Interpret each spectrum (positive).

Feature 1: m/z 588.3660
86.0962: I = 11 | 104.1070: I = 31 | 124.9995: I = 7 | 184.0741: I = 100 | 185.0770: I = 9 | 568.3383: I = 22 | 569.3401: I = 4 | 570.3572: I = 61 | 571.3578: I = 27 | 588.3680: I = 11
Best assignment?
Ion C30H55NO8P+, likely [M+H]+ of C30H54NO8P; structure open. (p = 0.92). tR 417 s.

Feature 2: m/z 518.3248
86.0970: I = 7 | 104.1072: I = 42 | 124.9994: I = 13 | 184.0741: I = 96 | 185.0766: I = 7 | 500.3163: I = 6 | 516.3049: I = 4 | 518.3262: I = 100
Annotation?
lysophosphatidylcholine; LPC 18:3; C26H48NO7P; [M+H]+. The chain is known only by its carbons and double bonds. tR 431 s.

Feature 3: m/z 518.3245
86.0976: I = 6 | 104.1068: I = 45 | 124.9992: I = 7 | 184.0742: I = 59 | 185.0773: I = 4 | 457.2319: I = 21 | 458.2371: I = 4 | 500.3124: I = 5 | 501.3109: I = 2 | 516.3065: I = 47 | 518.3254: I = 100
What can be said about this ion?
LPC 18:3, C26H48NO7P, [M+H]+; lysophosphatidylcholine by its class-specific fragments. tR 438 s.

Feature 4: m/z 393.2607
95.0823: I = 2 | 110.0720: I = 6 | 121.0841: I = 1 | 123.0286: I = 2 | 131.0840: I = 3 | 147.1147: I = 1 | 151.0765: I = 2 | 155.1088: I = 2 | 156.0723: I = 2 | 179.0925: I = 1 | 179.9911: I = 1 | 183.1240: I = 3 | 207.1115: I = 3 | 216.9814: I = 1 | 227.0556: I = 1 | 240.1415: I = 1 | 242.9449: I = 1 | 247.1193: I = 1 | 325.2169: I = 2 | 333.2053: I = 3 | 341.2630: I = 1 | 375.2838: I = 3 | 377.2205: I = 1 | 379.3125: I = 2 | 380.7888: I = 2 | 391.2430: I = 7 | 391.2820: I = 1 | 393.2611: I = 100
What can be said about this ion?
Unknown. tR 441 s.

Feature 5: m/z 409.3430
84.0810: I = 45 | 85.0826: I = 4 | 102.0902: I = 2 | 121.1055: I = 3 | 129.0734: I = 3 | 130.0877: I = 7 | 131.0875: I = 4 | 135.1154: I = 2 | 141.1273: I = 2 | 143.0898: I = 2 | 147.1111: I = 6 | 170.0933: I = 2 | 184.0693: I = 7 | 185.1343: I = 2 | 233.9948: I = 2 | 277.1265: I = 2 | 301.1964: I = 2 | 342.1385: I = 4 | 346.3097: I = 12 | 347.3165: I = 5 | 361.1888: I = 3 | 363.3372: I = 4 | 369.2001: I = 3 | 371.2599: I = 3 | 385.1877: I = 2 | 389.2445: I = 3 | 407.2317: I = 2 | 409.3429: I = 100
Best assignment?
Ion C24H45N2O3+, likely [M+H]+ of C24H44N2O3; structure open. (p = 0.97). tR 442 s.

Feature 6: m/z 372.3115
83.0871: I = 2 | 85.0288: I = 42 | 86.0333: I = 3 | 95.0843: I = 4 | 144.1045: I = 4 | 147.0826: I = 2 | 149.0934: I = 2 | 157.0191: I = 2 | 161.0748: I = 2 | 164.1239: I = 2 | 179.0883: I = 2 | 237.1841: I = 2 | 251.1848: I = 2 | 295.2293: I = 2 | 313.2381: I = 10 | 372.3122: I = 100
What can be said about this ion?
Ion formula C21H42NO4+; adduct and structure open. (p = 1.00). tR 444 s.

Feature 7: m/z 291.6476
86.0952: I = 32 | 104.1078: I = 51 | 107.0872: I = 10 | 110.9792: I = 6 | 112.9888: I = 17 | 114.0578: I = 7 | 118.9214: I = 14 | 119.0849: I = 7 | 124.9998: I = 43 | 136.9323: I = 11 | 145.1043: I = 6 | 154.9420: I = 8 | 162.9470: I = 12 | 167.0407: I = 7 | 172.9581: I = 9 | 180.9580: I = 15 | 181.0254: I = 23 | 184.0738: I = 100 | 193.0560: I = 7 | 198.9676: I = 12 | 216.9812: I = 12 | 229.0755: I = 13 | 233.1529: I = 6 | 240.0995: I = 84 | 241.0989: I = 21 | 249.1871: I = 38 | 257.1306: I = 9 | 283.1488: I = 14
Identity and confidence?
Not annotated. tR 450 s.

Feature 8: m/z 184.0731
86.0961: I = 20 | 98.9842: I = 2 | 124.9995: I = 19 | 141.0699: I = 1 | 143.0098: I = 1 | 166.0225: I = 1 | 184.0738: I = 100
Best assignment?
Ion formula C5H15NO4P+; adduct and structure open. Possibly formed in the source. (p = 1.00). tR 463 s.

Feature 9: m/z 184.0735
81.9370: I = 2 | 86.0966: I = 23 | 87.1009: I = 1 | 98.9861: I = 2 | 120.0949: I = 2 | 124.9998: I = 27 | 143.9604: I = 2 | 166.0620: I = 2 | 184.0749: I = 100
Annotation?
Ion formula C5H15NO4P+; adduct and structure open. Possibly formed in the source. (p = 1.00). tR 464 s.

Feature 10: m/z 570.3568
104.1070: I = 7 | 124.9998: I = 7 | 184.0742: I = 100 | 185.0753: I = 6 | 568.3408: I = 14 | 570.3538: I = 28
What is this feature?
LPC 22:5, C30H52NO7P, [M+H]+; lysophosphatidylcholine by its class-specific fragments. tR 464 s.

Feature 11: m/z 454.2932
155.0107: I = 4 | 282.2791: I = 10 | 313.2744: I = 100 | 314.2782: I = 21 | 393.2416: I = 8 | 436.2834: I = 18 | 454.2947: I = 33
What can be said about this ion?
Level 3: LPE 16:0 | C21H44NO7P | [M+H]+. tR 468 s.

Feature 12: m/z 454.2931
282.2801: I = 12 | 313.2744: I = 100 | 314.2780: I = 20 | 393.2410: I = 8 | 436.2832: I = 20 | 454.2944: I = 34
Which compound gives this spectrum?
LPE 16:0, C21H44NO7P, [M+H]+; lysophosphatidylethanolamine by its class-specific fragments. Branching and the place of the chain on the backbone are not determined. tR 469 s.

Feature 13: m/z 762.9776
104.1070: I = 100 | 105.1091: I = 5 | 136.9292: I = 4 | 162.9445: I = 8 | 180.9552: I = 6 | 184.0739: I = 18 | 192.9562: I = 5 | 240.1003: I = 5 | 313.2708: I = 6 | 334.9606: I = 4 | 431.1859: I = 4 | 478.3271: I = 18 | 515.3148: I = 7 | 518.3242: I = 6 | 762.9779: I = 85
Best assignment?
Not annotated. tR 472 s.

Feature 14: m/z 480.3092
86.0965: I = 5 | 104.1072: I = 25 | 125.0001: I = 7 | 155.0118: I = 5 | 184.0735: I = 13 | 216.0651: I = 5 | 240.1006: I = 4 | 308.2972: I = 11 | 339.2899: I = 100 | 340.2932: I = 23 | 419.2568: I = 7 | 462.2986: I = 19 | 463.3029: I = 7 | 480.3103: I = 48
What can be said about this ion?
Ion formula C23H47NO7P+; adduct and structure open. (p = 1.00). tR 481 s.

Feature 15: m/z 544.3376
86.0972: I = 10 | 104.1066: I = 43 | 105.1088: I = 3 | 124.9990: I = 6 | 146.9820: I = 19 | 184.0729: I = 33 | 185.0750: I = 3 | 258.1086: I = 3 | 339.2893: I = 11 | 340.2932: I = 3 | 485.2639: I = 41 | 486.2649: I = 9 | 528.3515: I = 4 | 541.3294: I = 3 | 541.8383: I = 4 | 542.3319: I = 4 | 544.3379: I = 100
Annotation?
Ion C26H52NNaO7P+, likely [M+Na]+ of C26H52NO7P; structure open. (p = 0.98). tR 483 s.

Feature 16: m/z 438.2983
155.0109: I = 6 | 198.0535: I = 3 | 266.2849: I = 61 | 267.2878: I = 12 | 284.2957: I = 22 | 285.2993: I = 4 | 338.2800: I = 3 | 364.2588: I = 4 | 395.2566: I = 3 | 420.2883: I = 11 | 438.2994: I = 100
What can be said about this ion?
[M+H]+ of C21H44NO6P. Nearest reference: LPE O-16:1; the fit is partial. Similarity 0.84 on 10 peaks. tR 483 s.

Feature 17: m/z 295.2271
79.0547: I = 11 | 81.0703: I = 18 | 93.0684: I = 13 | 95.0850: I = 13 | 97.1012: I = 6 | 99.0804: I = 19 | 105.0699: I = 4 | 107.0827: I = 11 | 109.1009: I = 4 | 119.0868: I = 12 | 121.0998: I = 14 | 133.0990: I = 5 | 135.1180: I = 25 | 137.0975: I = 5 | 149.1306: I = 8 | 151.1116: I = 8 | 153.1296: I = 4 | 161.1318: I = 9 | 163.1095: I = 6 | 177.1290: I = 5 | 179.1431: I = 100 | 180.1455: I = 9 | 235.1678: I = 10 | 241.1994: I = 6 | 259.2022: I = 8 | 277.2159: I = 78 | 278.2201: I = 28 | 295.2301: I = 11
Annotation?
FA 18:3;O, C18H30O3, [M+H]+ (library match). tR 490 s.

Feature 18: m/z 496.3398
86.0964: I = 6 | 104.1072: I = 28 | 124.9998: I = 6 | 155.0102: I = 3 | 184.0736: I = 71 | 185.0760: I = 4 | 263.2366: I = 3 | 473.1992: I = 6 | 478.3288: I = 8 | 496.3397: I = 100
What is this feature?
lysophosphatidylcholine; LPC 16:0; C24H50NO7P; [M+H]+. Branching and the place of the chain on the backbone are not determined. tR 493 s.

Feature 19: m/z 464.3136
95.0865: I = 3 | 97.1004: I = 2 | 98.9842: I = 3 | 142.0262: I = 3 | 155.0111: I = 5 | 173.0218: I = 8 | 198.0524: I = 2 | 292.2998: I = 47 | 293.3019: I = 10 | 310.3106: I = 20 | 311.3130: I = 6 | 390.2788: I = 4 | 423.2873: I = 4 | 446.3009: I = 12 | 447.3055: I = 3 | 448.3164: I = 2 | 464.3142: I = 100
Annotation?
Ion C23H47NO6P+, likely [M+H]+ of C23H46NO6P; structure open. (p = 0.95). tR 494 s.
Possible structures for C23H46NO6P [M+H]+ (probability): 0.14 CCCCCC=CCC=CCCCCCCCCNCCOP(=O)(O)OCC(O)CO (in silico); 0.86 not listed

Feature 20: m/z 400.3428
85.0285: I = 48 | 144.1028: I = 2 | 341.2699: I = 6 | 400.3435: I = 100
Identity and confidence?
Lipid: CAR 16:0 (C23H45NO4, [M+H]+). The spectrum gives chain length, not branching or attachment site. tR 494 s.

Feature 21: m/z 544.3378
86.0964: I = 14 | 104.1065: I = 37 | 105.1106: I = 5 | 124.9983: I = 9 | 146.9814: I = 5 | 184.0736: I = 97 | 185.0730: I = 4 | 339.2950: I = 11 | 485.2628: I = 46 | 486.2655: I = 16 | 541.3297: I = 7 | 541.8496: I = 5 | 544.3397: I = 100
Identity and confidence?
Ion formula C26H52NNaO7P+; adduct and structure open. (p = 1.00). tR 495 s.

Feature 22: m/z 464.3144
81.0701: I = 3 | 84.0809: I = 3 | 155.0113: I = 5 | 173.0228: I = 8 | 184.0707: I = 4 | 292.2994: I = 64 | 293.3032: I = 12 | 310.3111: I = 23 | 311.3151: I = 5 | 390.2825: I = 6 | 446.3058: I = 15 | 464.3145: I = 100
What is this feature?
C23H46NO6P, [M+H]+: LPE O-18:2 or an isomer (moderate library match). The chain is known only by its carbons and double bonds. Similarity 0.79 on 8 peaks. tR 497 s.

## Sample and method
Organism or sample type: Homo sapiens
Acquired on: maXis 4G
Study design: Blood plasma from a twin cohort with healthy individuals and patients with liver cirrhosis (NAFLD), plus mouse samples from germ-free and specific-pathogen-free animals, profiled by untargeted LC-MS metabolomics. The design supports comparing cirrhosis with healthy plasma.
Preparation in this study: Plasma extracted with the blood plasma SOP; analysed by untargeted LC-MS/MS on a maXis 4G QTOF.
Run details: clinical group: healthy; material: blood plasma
Title: Nobel twin study blood plasma
Tags: blood, serum, twins, NAFLD, Cirrhosis
Accession: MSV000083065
